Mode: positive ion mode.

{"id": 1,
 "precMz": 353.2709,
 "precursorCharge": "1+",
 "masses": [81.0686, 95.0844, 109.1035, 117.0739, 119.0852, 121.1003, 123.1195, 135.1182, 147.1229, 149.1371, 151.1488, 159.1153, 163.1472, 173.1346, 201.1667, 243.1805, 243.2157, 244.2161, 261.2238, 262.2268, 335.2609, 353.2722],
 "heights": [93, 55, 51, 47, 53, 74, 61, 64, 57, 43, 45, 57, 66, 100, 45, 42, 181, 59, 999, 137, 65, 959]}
Main product ions: 261.2238 C18H29O+, 173.1346 C13H17+, 81.0686 C6H9+. Composition C21H37O4+; not identified further. Eluted at 8.5 min.

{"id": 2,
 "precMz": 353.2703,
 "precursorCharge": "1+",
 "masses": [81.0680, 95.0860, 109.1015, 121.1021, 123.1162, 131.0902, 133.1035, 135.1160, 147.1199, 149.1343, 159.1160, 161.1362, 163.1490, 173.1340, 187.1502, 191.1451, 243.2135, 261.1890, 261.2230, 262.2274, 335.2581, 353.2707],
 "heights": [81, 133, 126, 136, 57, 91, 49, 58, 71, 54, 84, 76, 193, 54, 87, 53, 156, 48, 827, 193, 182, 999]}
Fragments: 335.2581 C21H35O3+, 261.2230 C18H29O+, 163.1490 C12H19+. Composition C21H37O4+; not identified further. Class: Fatty Acyls. Eluted at 8.5 min.

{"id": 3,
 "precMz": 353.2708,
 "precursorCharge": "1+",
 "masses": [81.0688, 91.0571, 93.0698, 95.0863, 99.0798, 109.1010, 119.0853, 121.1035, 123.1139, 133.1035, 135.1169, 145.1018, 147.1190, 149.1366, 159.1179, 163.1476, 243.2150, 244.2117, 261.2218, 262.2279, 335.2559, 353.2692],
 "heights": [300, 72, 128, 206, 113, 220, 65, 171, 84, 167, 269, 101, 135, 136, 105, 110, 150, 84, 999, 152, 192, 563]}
Fragments: 261.2218 C18H29O+, 135.1169 C10H15+, 81.0688 C6H9+. Composition C21H37O4+; not identified further. Eluted at 8.6 min.

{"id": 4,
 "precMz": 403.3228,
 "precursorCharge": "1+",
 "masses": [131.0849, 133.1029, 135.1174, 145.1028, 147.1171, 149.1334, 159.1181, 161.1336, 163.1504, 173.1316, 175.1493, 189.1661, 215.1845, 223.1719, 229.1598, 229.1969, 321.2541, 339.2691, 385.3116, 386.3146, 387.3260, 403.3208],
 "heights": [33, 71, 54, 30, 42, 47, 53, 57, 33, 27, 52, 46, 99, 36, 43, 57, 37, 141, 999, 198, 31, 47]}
Fragment formulas: 385.3116 C26H41O2+, 339.2691 C24H35O+, 161.1336 C12H17+, 133.1029 C10H13+. Composition C26H43O3+; not identified further. Class: Steroids and steroid derivatives. Eluted at 8.6 min.

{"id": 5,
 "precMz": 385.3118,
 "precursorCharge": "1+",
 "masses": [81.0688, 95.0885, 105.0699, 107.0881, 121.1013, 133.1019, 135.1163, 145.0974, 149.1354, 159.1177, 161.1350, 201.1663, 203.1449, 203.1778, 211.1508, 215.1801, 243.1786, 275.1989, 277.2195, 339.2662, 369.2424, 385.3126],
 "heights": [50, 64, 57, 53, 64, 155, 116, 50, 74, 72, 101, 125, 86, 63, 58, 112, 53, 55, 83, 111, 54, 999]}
Peaks explained: 215.1801 C16H23+, 203.1449 C14H19O+, 201.1663 C15H21+, 161.1350 C12H17+, 135.1163 C10H15+, 133.1019 C10H13+. Composition C26H41O2+; not identified further. Class: Steroids and steroid derivatives. Eluted at 8.6 min.
Possible structures for C26H44O4 [M+H-2H2O]+ (probability): Obeticholic acid, CCC1C(O)C2C3CCC(C(C)CCC(=O)O)C3(C)CCC2C2(C)CCC(O)CC12: 0.10 | CC(CC(C)C1CCC2C3C(O)C(C)C4CC(O)CCC4(C)C3CCC12C)C(=O)O: 0.07 | CCC1C(O)C2C3CCC(C(C)CCC(=O)O)C3C(C)CC2C2(C)CCC(O)CC12: 0.06 | none of these: 0.77

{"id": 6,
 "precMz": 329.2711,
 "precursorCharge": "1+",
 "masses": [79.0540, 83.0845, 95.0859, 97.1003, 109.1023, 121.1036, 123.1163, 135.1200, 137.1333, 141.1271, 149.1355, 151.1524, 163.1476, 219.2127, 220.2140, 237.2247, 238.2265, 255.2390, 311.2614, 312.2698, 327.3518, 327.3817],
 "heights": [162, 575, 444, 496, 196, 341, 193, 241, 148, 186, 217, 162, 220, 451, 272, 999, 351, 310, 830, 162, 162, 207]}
Peaks explained: 311.2614 C19H35O3+, 237.2247 C16H29O+. Composition C19H37O4+; not identified further. Eluted at 8.7 min.

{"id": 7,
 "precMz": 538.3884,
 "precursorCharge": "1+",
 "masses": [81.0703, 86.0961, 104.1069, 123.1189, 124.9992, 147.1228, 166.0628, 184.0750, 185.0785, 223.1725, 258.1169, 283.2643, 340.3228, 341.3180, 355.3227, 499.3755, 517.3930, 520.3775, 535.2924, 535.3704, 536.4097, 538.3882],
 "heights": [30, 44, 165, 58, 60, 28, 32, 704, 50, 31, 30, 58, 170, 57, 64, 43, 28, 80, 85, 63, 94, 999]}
Assigned ions: 520.3775 C27H55NO6P+, 355.3227 C22H43O3+, 340.3228 C21H42NO2+, 104.1069 C5H14NO+. [M+H]+ of LPC 19:0, C27H56NO7P (rule-based lipid annotation). Eluted at 8.9 min.

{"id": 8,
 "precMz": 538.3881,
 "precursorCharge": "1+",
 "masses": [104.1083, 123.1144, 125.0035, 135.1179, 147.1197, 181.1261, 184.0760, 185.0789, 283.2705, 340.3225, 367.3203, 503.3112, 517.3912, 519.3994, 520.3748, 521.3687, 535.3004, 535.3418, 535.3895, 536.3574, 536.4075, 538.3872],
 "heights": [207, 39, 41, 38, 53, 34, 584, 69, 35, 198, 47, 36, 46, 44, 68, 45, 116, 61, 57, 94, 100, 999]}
Fragment formulas: 520.3748 C27H55NO6P+, 340.3225 C21H42NO2+, 104.1083 C5H14NO+. lysophosphatidylcholine; LPC 19:0; C27H56NO7P; [M+H]+. Eluted at 8.9 min.

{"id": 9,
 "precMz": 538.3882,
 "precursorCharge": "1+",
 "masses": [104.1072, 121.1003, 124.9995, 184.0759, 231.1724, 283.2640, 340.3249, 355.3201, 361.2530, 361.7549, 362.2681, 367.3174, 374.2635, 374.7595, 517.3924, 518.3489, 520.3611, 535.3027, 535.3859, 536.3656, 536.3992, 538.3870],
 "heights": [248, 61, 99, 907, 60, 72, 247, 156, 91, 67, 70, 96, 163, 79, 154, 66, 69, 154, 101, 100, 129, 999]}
Fragments: 355.3201 C22H43O3+, 340.3249 C21H42NO2+, 104.1072 C5H14NO+. [M+H]+ of LPC 19:0, C27H56NO7P (rule-based lipid annotation). Eluted at 8.9 min.

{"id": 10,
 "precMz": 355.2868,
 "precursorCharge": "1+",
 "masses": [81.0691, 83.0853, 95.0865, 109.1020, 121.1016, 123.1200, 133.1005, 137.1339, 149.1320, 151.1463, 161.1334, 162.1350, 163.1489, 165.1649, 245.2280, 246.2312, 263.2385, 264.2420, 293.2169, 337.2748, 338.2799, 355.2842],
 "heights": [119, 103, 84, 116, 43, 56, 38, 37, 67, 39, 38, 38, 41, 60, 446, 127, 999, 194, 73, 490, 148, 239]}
Tentative: MG 18:2 (C21H38O4, [M+H]+). (monoacylglycerol). Eluted at 9.0 min.

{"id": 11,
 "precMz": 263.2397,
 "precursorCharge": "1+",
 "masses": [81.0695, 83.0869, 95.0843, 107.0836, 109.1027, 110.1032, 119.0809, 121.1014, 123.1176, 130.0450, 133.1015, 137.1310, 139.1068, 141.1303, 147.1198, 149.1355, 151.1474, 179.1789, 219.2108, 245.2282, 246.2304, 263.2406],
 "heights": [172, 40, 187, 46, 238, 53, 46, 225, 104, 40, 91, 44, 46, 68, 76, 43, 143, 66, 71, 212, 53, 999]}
Fragment formulas: 121.1014 C9H13+, 109.1027 C8H13+. Composition C18H31O+; not identified further. Class: Fatty Acyls. Possibly formed in the source. Eluted at 9.0 min.

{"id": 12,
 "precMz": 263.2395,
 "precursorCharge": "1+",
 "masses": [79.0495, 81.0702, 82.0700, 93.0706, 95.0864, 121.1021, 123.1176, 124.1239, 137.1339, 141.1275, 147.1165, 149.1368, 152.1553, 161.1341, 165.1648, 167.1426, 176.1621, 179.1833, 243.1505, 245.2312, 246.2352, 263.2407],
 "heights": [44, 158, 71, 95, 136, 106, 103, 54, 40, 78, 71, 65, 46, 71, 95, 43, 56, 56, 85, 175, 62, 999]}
Peaks explained: 245.2312 C18H29+, 123.1176 C9H15+, 121.1021 C9H13+, 95.0864 C7H11+, 93.0706 C7H9+, 81.0702 C6H9+. Composition C18H31O+; not identified further. Class: Fatty Acyls. Possibly formed in the source. Eluted at 9.0 min.

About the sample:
Organism or sample type: Mus musculus
Instrument: maXis
Preparation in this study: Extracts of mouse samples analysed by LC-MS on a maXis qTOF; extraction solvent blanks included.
This injection: genotype: Cd8a knockout; model: MUP-uPA
Title: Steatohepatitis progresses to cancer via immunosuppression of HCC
